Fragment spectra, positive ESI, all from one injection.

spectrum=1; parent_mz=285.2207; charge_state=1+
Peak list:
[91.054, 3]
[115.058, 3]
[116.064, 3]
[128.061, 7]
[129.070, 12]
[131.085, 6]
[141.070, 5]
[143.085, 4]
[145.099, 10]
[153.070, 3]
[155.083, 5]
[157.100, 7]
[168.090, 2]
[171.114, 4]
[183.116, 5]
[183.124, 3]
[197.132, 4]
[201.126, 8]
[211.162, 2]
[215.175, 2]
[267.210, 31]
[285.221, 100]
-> The ion is C20H29O+. Estimated probability 0.99. tR 40 s.
Peak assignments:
- 285.221 precursor
- 267.210 C20H27+ (H2O lost)
- 197.132 C15H17+ (C5H12O lost)
- 157.100 C12H13+
- 153.070 C12H9+
- 143.085 C11H11+
- 141.070 C11H9+
- 129.070 C10H9+
- 128.061 C10H8+•
- 91.054 C7H7+

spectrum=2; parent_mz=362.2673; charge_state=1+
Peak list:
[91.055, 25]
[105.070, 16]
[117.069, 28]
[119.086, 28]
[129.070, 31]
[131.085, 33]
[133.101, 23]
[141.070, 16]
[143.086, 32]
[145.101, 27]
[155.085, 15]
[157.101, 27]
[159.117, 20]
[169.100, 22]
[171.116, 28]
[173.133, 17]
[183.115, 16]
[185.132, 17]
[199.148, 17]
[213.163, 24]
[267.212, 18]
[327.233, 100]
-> Tentative composition C22H36NO3+. Estimated probability 0.82. tR 45 s.
Peak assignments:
- 327.233 C22H31O2+ (H2O + NH3 lost)
- 267.212 C20H27+ (C2H9NO3 lost)
- 213.163 C16H21+
- 199.148 C15H19+
- 185.132 C14H17+
- 173.133 C13H17+
- 171.116 C13H15+
- 169.100 C13H13+
- 159.117 C12H15+
- 157.101 C12H13+
- 155.085 C12H11+
- 145.101 C11H13+
- 143.086 C11H11+
- 141.070 C11H9+
- 133.101 C10H13+
- 131.085 C10H11+
- 129.070 C10H9+
- 119.086 C9H11+
- 117.069 C9H9+
- 105.070 C8H9+
- 91.055 C7H7+

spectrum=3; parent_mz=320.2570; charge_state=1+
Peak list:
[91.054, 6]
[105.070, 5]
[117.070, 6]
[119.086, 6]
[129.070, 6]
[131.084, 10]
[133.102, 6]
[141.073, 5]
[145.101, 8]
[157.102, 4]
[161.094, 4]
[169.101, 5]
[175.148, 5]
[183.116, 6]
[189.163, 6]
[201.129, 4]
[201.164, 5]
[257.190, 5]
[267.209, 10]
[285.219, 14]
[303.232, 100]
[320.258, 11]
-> The ion is C20H34NO2+. Estimated probability 1.00. tR 48 s.
Peak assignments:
- 320.258 precursor
- 303.232 C20H31O2+ (NH3 lost)
- 257.190 C18H25O+ (C2H9NO lost)
- 201.164 C15H21+
- 189.163 C14H21+
- 175.148 C13H19+
- 169.101 C13H13+
- 145.101 C11H13+
- 133.102 C10H13+
- 129.070 C10H9+
- 119.086 C9H11+
- 117.070 C9H9+
- 105.070 C8H9+
- 91.054 C7H7+

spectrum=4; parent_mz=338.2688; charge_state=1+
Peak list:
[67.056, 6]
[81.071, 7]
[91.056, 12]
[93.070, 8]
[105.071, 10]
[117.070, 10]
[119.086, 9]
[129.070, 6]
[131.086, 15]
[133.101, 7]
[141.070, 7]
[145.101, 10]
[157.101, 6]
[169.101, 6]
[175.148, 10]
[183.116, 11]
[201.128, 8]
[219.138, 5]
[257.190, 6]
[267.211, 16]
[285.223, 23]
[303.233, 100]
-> The ion is C20H36NO3+. Estimated probability 0.94. tR 48 s.
Peak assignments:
- 303.233 C20H31O2+ (H2O + NH3 lost)
- 285.223 C20H29O+ (2 H2O + NH3 lost)
- 267.211 C20H27+ (H9NO3 lost)
- 257.190 C18H25O+ (C2H11NO2 lost)
- 183.116 C14H15+
- 175.148 C13H19+
- 169.101 C13H13+
- 157.101 C12H13+
- 145.101 C11H13+
- 141.070 C11H9+
- 133.101 C10H13+
- 131.086 C10H11+
- 129.070 C10H9+
- 119.086 C9H11+
- 117.070 C9H9+
- 105.071 C8H9+
- 93.070 C7H9+

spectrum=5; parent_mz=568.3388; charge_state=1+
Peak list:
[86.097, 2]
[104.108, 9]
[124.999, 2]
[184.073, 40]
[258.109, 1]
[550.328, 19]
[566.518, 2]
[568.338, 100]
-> lysophosphatidylcholine; LPC 22:6; C30H50NO7P; [M+H]+. The chain is known only by its carbons and double bonds. tR 76 s.
Peak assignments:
- 568.338 precursor
- 550.328 C30H49NO6P+ (H2O lost)
- 184.073 C5H15NO4P+
- 124.999 C2H6O4P+
- 104.108 C5H14NO+

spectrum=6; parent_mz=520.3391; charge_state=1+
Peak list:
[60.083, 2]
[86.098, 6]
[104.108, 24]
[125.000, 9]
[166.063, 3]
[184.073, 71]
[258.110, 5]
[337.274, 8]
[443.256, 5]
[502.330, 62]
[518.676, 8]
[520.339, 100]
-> Fragments are those of a lysophosphatidylcholine. Mass fits LPC 18:2, C26H50NO7P, as [M+H]+. tR 81 s.
Peak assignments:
- 520.339 precursor
- 502.330 C26H49NO6P+ (H2O lost)
- 443.256 C23H40O6P+ (C3H11NO lost)
- 337.274 C21H37O3+
- 258.110 C8H21NO6P+
- 184.073 C5H15NO4P+
- 166.063 C5H13NO3P+
- 125.000 C2H6O4P+
- 104.108 C5H14NO+

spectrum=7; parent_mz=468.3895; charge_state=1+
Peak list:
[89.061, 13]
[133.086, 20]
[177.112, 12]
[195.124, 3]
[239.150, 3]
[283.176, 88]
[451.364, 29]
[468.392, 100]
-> Likely formula C24H50O7 ([M+NH4]+, ion C24H54NO7+). Likely class: Organooxygen compounds. Estimated probability 0.98. tR 101 s.
Chance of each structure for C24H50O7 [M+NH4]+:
- Hexaethylene glycol monododecyl ether, CCCCCCCCCCCCOCCOCCOCCOCCOCCOCCO: 0.45
- CCCCCCCCCCC(C)OCCOCCOCCOCCOCCOCCO (in silico): 0.04
- CCCCCCCC(CCCC)OCCOCCOCCOCCOCCOCCO: 0.03
- other: 0.48
Peak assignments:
- 468.392 precursor
- 451.364 C24H51O7+ (NH3 lost)
- 283.176 C12H27O7+

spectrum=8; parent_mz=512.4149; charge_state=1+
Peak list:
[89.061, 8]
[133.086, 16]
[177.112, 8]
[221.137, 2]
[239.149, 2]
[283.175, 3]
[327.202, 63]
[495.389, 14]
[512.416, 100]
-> Likely formula C26H54O8 ([M+NH4]+, ion C26H58NO8+). Likely class: Organooxygen compounds. Estimated probability 0.97. tR 101 s.
Chance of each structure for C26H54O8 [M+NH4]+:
- Dodecylheptaglycol, CCCCCCCCCCCCOCCOCCOCCOCCOCCOCCOCCO: 0.18
- CCCCCCCCCCC(C)OCCOCCOCCOCCOCCOCCOCCO (in silico): 0.07
- CCCCCCCC(CCCC)OCCOCCOCCOCCOCCOCCOCCO: 0.06
- other: 0.69
Peak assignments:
- 512.416 precursor
- 495.389 C26H55O8+ (NH3 lost)
- 327.202 C14H31O8+
- 283.175 C12H27O7+
- 177.112 C8H17O4+
- 133.086 C6H13O3+
- 89.061 C4H9O2+

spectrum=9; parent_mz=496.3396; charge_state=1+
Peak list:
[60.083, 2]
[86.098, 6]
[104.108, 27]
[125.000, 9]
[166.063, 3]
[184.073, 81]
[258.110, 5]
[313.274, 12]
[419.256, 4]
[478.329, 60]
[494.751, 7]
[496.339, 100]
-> Lipid: LPC 16:0 (C24H50NO7P, [M+H]+). tR 104 s.
Peak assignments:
- 496.339 precursor
- 478.329 C24H49NO6P+ (H2O lost)
- 419.256 C21H40O6P+ (C3H11NO lost)
- 313.274 C19H37O3+
- 258.110 C8H21NO6P+
- 184.073 C5H15NO4P+
- 166.063 C5H13NO3P+
- 125.000 C2H6O4P+
- 104.108 C5H14NO+

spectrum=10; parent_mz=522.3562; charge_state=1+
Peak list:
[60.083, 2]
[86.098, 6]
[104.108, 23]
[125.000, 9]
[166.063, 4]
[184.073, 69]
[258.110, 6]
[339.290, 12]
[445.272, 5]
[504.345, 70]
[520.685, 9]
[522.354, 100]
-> Level 3: LPC 18:1 | C26H52NO7P | [M+H]+. tR 107 s.
Peak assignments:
- 522.354 precursor
- 504.345 C26H51NO6P+ (H2O lost)
- 445.272 C23H42O6P+ (C3H11NO lost)
- 339.290 C21H39O3+
- 258.110 C8H21NO6P+
- 184.073 C5H15NO4P+
- 166.063 C5H13NO3P+
- 125.000 C2H6O4P+
- 104.108 C5H14NO+

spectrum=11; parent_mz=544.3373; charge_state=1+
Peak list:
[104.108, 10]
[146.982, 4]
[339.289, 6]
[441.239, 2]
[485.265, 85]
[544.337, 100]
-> Likely formula C26H52NO7P ([M+Na]+, ion C26H52NNaO7P+). Likely class: Glycerophospholipids. Estimated probability 0.94. tR 110 s.
Peak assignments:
- 544.337 precursor
- 485.265 C23H43NaO7P+ (C3H9N lost)
- 146.982 C2H5NaO4P+
- 104.108 C5H14NO+

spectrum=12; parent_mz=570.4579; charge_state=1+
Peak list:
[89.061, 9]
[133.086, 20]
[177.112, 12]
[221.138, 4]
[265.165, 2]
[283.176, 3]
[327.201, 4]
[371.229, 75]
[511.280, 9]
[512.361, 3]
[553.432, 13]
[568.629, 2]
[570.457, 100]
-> Likely formula C29H60O9 ([M+NH4]+, ion C29H64NO9+). Likely class: Organooxygen compounds. Estimated probability 0.96. tR 118 s.
Chance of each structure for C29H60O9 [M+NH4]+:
- CCCCCCCCCCCC(C)OCCOCCOCCOCCOCCOCCOCCOCCO: 0.23
- CCCCCCCCCCCCCOCCOCCOCCOCCOCCOCCOCCOCCO: 0.06
- CCCCCCC(CCCCCC)OCCOCCOCCOCCOCCOCCOCCOCCO (in silico): 0.03
- other: 0.68
Peak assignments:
- 570.457 precursor
- 553.432 C29H61O9+ (NH3 lost)
- 371.229 C16H35O9+
- 327.201 C14H31O8+
- 283.176 C12H27O7+
- 221.138 C10H21O5+
- 177.112 C8H17O4+
- 133.086 C6H13O3+
- 89.061 C4H9O2+

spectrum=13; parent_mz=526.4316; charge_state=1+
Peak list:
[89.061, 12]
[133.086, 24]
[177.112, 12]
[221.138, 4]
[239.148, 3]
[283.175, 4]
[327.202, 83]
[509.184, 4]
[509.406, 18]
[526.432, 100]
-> Likely formula C27H56O8 ([M+NH4]+, ion C27H60NO8+). Likely class: Organooxygen compounds. Estimated probability 0.92. tR 122 s.
Peak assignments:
- 526.432 precursor
- 509.406 C27H57O8+ (NH3 lost)
- 327.202 C14H31O8+
- 283.175 C12H27O7+

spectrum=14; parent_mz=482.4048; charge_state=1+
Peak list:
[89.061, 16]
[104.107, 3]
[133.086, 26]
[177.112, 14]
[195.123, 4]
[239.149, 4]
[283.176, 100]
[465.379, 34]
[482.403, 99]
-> Likely formula C25H52O7 ([M+NH4]+, ion C25H56NO7+). Likely class: Organooxygen compounds. Estimated probability 0.94. tR 124 s.
Chance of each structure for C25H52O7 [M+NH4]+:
- CCCCCCCCCCCCCOCCOCCOCCOCCOCCOCCO: 0.22
- CCCCCCCCCCCC(C)OCCOCCOCCOCCOCCOCCO (in silico): 0.10
- other: 0.68
Peak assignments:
- 482.403 precursor
- 465.379 C25H53O7+ (NH3 lost)
- 283.176 C12H27O7+
- 239.149 C10H23O6+

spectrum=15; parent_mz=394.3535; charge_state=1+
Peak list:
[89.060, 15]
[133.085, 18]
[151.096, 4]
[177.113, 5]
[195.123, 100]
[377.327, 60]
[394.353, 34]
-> Likely formula C21H44O5 ([M+NH4]+, ion C21H48NO5+). Likely class: Organooxygen compounds. Estimated probability 0.95. tR 129 s.
Chance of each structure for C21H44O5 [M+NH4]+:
- 2-[2-[2-(2-tridecoxyethoxy)ethoxy]ethoxy]ethanol, CCCCCCCCCCCCCOCCOCCOCCOCCO: 0.26
- 2-[2-[2-[2-(11-methyldodecoxy)ethoxy]ethoxy]ethoxy]ethanol, CC(C)CCCCCCCCCCOCCOCCOCCOCCO: 0.03
- other: 0.71
Peak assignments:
- 394.353 precursor
- 377.327 C21H45O5+ (NH3 lost)
- 195.123 C8H19O5+
- 151.096 C6H15O4+

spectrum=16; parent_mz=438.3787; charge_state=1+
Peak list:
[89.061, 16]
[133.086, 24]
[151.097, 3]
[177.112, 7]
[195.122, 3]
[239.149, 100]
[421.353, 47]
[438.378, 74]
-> Likely formula C23H48O6 ([M+NH4]+, ion C23H52NO6+). Likely class: Organooxygen compounds. Estimated probability 0.98. tR 132 s.
Chance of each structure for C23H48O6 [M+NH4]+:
- 2-[2-[2-[2-(2-tridecoxyethoxy)ethoxy]ethoxy]ethoxy]ethanol, CCCCCCCCCCCCCOCCOCCOCCOCCOCCO: 0.20
- CCCCCCCCCCCC(C)OCCOCCOCCOCCOCCO (in silico): 0.08
- CC(C)CC(C)CCCC(C)CCOCCOCCOCCOCCOCCO: 0.03
- other: 0.69
Peak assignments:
- 438.378 precursor
- 421.353 C23H49O6+ (NH3 lost)
- 239.149 C10H23O6+

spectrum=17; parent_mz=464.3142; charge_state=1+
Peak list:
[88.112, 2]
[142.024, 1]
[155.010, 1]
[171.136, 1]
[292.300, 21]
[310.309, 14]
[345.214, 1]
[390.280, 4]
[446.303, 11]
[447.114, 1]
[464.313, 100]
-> [M+H]+ of LPE O-18:2, C23H46NO6P. Estimated probability 0.95. tR 132 s.
Peak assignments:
- 464.313 precursor
- 446.303 C23H45NO5P+ (H2O lost)
- 390.280 C20H41NO4P+ (C3H6O2 lost)
- 310.309 C20H40NO+
- 292.300 C20H38N+
- 155.010 C3H8O5P+
- 88.112 C5H14N+

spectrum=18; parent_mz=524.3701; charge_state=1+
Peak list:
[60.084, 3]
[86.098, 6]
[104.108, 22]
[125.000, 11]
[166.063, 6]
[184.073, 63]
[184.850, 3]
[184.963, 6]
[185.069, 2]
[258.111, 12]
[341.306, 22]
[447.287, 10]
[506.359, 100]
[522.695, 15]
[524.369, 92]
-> Fragments are those of a lysophosphatidylcholine. Mass fits LPC 18:0, C26H54NO7P, as [M+H]+. tR 145 s.
Peak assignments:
- 524.369 precursor
- 506.359 C26H53NO6P+ (H2O lost)
- 447.287 C23H44O6P+ (C3H11NO lost)
- 341.306 C21H41O3+
- 258.111 C8H21NO6P+
- 184.073 C5H15NO4P+
- 166.063 C5H13NO3P+
- 125.000 C2H6O4P+
- 104.108 C5H14NO+

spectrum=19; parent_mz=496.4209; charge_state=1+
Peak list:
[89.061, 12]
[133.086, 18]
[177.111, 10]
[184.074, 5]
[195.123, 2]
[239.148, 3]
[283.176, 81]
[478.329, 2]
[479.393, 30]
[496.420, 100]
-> Likely formula C26H54O7 ([M+NH4]+, ion C26H58NO7+). Likely class: Organooxygen compounds. Estimated probability 0.99. tR 152 s.
Chance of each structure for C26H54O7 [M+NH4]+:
- 3,6,9,12,15,18-Hexaoxadotriacontan-1-ol, CCCCCCCCCCCCCCOCCOCCOCCOCCOCCOCCO: 0.30
- CCCCCCCCCCCCC(C)OCCOCCOCCOCCOCCOCCO (in silico): 0.07
- other: 0.63
Peak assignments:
- 496.420 precursor
- 479.393 C26H55O7+ (NH3 lost)
- 283.176 C12H27O7+

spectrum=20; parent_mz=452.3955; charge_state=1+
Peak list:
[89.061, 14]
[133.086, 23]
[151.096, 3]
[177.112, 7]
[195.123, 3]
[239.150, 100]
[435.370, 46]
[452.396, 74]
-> Likely formula C24H50O6 ([M+NH4]+, ion C24H54NO6+). Likely class: Organooxygen compounds. Estimated probability 0.98. tR 155 s.
Chance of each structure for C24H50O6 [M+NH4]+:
- CCCCCCCCCCCCCCOCCOCCOCCOCCOCCO: 0.43
- CCCCCCCCCCCCC(C)OCCOCCOCCOCCOCCO (in silico): 0.05
- other: 0.52
Peak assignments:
- 452.396 precursor
- 435.370 C24H51O6+ (NH3 lost)
- 239.150 C10H23O6+

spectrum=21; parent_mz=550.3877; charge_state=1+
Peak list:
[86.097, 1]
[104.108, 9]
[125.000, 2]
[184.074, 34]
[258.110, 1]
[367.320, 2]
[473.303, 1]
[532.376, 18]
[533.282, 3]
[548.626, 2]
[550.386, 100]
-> Fragments are those of a lysophosphatidylcholine. Mass fits LPC 20:1, C28H56NO7P, as [M+H]+. tR 155 s.
Peak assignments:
- 550.386 precursor
- 532.376 C28H55NO6P+ (H2O lost)
- 367.320 C23H43O3+
- 184.074 C5H15NO4P+
- 125.000 C2H6O4P+
- 104.108 C5H14NO+

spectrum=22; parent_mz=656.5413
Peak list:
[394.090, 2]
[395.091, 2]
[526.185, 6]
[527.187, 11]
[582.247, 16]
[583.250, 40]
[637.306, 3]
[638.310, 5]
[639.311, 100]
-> No confident match or formula. tR 160 s.

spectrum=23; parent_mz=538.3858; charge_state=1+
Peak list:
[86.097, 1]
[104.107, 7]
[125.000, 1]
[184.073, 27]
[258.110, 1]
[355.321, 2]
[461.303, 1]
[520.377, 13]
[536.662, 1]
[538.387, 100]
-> Level 3: LPC 19:0 | C27H56NO7P | [M+H]+. tR 173 s.
Peak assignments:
- 538.387 precursor
- 520.377 C27H55NO6P+ (H2O lost)
- 355.321 C22H43O3+
- 184.073 C5H15NO4P+
- 125.000 C2H6O4P+
- 104.107 C5H14NO+

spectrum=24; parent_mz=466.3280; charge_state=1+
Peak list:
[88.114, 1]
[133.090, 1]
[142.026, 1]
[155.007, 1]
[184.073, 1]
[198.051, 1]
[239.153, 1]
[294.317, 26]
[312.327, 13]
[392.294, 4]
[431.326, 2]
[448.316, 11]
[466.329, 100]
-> Likely formula C23H48NO6P ([M+H]+, ion C23H49NO6P+). Likely class: Glycerophospholipids. Estimated probability 0.97. tR 178 s.
Peak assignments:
- 466.329 precursor
- 392.294 C20H43NO4P+ (C3H6O2 lost)
- 312.327 C20H42NO+
- 294.317 C20H40N+

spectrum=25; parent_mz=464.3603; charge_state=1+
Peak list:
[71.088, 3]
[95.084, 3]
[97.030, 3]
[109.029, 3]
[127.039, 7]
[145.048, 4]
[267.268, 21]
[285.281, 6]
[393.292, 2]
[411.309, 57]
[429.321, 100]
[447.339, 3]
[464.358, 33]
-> Likely formula C24H46O7 ([M+NH4]+, ion C24H50NO7+). Estimated probability 0.99. tR 183 s.
Chance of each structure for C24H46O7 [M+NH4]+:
- CCCCCCCCCCCCCCCCCC(=O)OCC1OC(O)C(O)C(O)C1O: 0.21
- CCCCCCCCCCCCCCCCCC(=O)OC1C(O)OC(CO)C(O)C1O: 0.05
- CCCCCCCCCCCCCCCCCC(=O)OC1C(O)C(O)OC(CO)C1O: 0.04
- CCCCCCCCCCCCCCCCCC(=O)OC1C(O)C(O)C(O)C(O)C1O: 0.04
- CCCCCCCCCCCCCCCCCC(=O)OCC(O)C(O)C(O)C(O)C=O: 0.03
- other: 0.63
Peak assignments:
- 464.358 precursor
- 429.321 C24H45O6+ (H2O + NH3 lost)
- 411.309 C24H43O5+ (2 H2O + NH3 lost)
- 267.268 C18H35O+
- 127.039 C6H7O3+

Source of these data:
Organism: Rattus norvegicus
Genotype: low capacity runner
Time: 52 weeks of diet
Material: plasma
Treatment: caloric restriction 40%
Feeding state: Fast
Method: reversed phase LC-QTOF
Study: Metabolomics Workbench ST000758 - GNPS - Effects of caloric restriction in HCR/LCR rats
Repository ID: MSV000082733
